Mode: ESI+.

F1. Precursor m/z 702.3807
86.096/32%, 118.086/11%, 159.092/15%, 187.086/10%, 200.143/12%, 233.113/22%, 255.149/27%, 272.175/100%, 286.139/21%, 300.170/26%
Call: C34H52N7O9+; most likely C34H51N7O9 as [M+H]+. No structure assigned. Elutes at 4.0 min.
Assigned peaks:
m/z 86.096 C5H12N+
m/z 118.086 C5H12NO2+
m/z 159.092 C10H11N2+
m/z 187.086 C11H11N2O+
m/z 200.143 C14H18N+
m/z 233.113 C9H17N2O5+
m/z 255.149 C16H19N2O+
m/z 272.175 C16H22N3O+
m/z 286.139 C12H20N3O5+
m/z 300.170 C17H22N3O2+

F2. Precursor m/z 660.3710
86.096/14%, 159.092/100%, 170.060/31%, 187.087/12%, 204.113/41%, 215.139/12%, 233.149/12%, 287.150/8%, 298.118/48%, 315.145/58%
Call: C32H50N7O8+; most likely C32H49N7O8 as [M+H]+. No structure assigned. Elutes at 3.9 min.
Assigned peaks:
m/z 86.096 C5H12N+
m/z 159.092 C10H11N2+
m/z 170.060 C11H8NO+
m/z 187.087 C11H11N2O+
m/z 204.113 C11H14N3O+
m/z 215.139 C10H19N2O3+
m/z 233.149 C10H21N2O4+
m/z 298.118 C16H16N3O3+

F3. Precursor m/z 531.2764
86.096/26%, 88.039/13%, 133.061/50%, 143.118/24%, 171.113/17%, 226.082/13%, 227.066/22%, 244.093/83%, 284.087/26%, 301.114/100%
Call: C22H39N6O9+; most likely C22H38N6O9 as [M+H]+. No structure assigned. Class: Carboxylic acids and derivatives. Elutes at 4.0 min.
Assigned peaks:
m/z 86.096 C5H12N+
m/z 88.039 C3H6NO2+
m/z 133.061 C4H9N2O3+
m/z 143.118 C7H15N2O+
m/z 171.113 C8H15N2O2+
m/z 226.082 C9H12N3O4+
m/z 227.066 C9H11N2O5+
m/z 244.093 C9H14N3O5+
m/z 284.087 C11H14N3O6+
m/z 301.114 C11H17N4O6+

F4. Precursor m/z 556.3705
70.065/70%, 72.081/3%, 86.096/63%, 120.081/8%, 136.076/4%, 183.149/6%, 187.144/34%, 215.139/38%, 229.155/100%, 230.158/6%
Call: Composition C27H50N5O7+; not identified further. Class: Polypeptides. Elutes at 3.9 min.
Assigned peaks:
m/z 70.065 C4H8N+
m/z 86.096 C5H12N+
m/z 120.081 C8H10N+
m/z 136.076 C8H10NO+
m/z 183.149 C10H19N2O+
m/z 187.144 C9H19N2O2+
m/z 215.139 C10H19N2O3+
m/z 229.155 C11H21N2O3+

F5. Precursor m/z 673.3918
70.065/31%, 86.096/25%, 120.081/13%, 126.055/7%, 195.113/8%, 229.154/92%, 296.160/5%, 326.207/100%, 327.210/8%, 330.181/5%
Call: Composition C34H53N6O8+; not identified further. Elutes at 3.9 min.
Assigned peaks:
m/z 70.065 C4H8N+
m/z 86.096 C5H12N+
m/z 120.081 C8H10N+
m/z 126.055 C6H8NO2+
m/z 195.113 C10H15N2O2+
m/z 229.154 C11H21N2O3+
m/z 296.160 C14H22N3O4+
m/z 326.207 C16H28N3O4+
m/z 330.181 C18H24N3O3+

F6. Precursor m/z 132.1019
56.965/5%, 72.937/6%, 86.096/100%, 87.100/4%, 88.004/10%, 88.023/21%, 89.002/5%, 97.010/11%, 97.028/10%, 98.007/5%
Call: C6H14NO2+; most likely C6H13NO2 as [M+H]+. No structure assigned. Class: Carboxylic acids and derivatives. Elutes at 4.1 min.
Candidates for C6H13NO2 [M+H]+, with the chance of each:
Leucine, CC(C)CC(N)C(=O)O, p=0.49
Isoleucine, CCC(C)C(N)C(=O)O, p=0.08
Norleucine, CCCCC(N)C(=O)O, p=0.03
something else, p=0.40
Assigned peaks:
m/z 86.096 C5H12N+ (CH2O2 lost)

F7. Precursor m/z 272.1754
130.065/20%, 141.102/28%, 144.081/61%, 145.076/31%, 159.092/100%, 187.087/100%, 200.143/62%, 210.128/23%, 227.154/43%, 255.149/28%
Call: Composition C16H22N3O+; not identified further. May be an in-source fragment of F1. Elutes at 4.0 min.
Assigned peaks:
m/z 130.065 C9H8N+ (C7H14N2O lost)
m/z 141.102 C7H13N2O+ (C9H9N lost)
m/z 144.081 C10H10N+ (C6H12N2O lost)
m/z 145.076 C9H9N2+ (C7H13NO lost)
m/z 159.092 C10H11N2+ (C6H11NO lost)
m/z 187.087 C11H11N2O+ (C5H11N lost)
m/z 200.143 C14H18N+ (C2H4N2O lost)
m/z 210.128 C15H16N+ (CH6N2O lost)
m/z 227.154 C15H19N2+ (CH3NO lost)
m/z 255.149 C16H19N2O+ (NH3 lost)

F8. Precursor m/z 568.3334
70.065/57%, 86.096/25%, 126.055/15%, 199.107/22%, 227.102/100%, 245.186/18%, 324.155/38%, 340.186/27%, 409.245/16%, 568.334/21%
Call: C27H46N5O8+; most likely C27H45N5O8 as [M+H]+. No structure assigned. Class: Polypeptides. Elutes at 4.0 min.
Assigned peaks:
m/z 70.065 C4H8N+
m/z 86.096 C5H12N+
m/z 126.055 C6H8NO2+
m/z 199.107 C9H15N2O3+
m/z 227.102 C10H15N2O4+
m/z 245.186 C12H25N2O3+
m/z 324.155 C15H22N3O5+
m/z 340.186 C16H26N3O5+
m/z 409.245 C20H33N4O5+ (C7H13NO3 lost)
m/z 568.334 precursor

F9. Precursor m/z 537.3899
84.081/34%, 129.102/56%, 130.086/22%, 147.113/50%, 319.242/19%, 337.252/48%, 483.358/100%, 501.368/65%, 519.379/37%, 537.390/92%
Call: Level 2: Lys-CA | C30H52N2O6 | [M+H]+ | CC(CCC(=O)NC(CCCCN)C(=O)O)C1CCC2C3C(O)CC4CC(O)CCC4(C)C3CC(O)C12C. Elutes at 4.3 min.
Assigned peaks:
m/z 84.081 C5H10N+
m/z 129.102 C6H13N2O+
m/z 130.086 C6H12NO2+ (*C(CCCCN)C(=O)O)
m/z 147.113 C6H15N2O2+ (*NC(CCCCN)C(=O)O)
m/z 483.358 C30H47N2O3+ (3 H2O lost)
m/z 501.368 C30H49N2O4+ (2 H2O lost)
m/z 519.379 C30H51N2O5+ (H2O lost)
m/z 537.390 precursor

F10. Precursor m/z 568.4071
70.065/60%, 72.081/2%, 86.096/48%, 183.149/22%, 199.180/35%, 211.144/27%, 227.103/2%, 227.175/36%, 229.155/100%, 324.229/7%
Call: C29H54N5O6+; most likely C29H53N5O6 as [M+H]+. No structure assigned. Elutes at 4.2 min.
Assigned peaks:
m/z 70.065 C4H8N+
m/z 86.096 C5H12N+
m/z 183.149 C10H19N2O+
m/z 199.180 C11H23N2O+
m/z 211.144 C11H19N2O2+
m/z 227.175 C12H23N2O2+
m/z 229.155 C11H21N2O3+
m/z 324.229 C17H30N3O3+

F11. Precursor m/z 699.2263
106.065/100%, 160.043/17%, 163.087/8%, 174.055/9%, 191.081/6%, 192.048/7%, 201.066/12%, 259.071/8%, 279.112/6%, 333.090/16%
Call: Composition C32H39N6O8S2+; not identified further. Elutes at 4.1 min.
Assigned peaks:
m/z 106.065 C7H8N+
m/z 160.043 C6H10NO2S+
m/z 163.087 C9H11N2O+
m/z 174.055 C10H8NO2+
m/z 191.081 C10H11N2O2+
m/z 192.048 C10H10NOS+

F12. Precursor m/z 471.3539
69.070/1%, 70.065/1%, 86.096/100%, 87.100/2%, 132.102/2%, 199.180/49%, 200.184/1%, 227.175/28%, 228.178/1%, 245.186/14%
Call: Composition C24H47N4O5+; not identified further. Elutes at 4.0 min.
Assigned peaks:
m/z 86.096 C5H12N+
m/z 199.180 C11H23N2O+
m/z 227.175 C12H23N2O2+
m/z 245.186 C12H25N2O3+

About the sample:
Species named by the depositors: Mammalia
MS platform: Q Exactive
Study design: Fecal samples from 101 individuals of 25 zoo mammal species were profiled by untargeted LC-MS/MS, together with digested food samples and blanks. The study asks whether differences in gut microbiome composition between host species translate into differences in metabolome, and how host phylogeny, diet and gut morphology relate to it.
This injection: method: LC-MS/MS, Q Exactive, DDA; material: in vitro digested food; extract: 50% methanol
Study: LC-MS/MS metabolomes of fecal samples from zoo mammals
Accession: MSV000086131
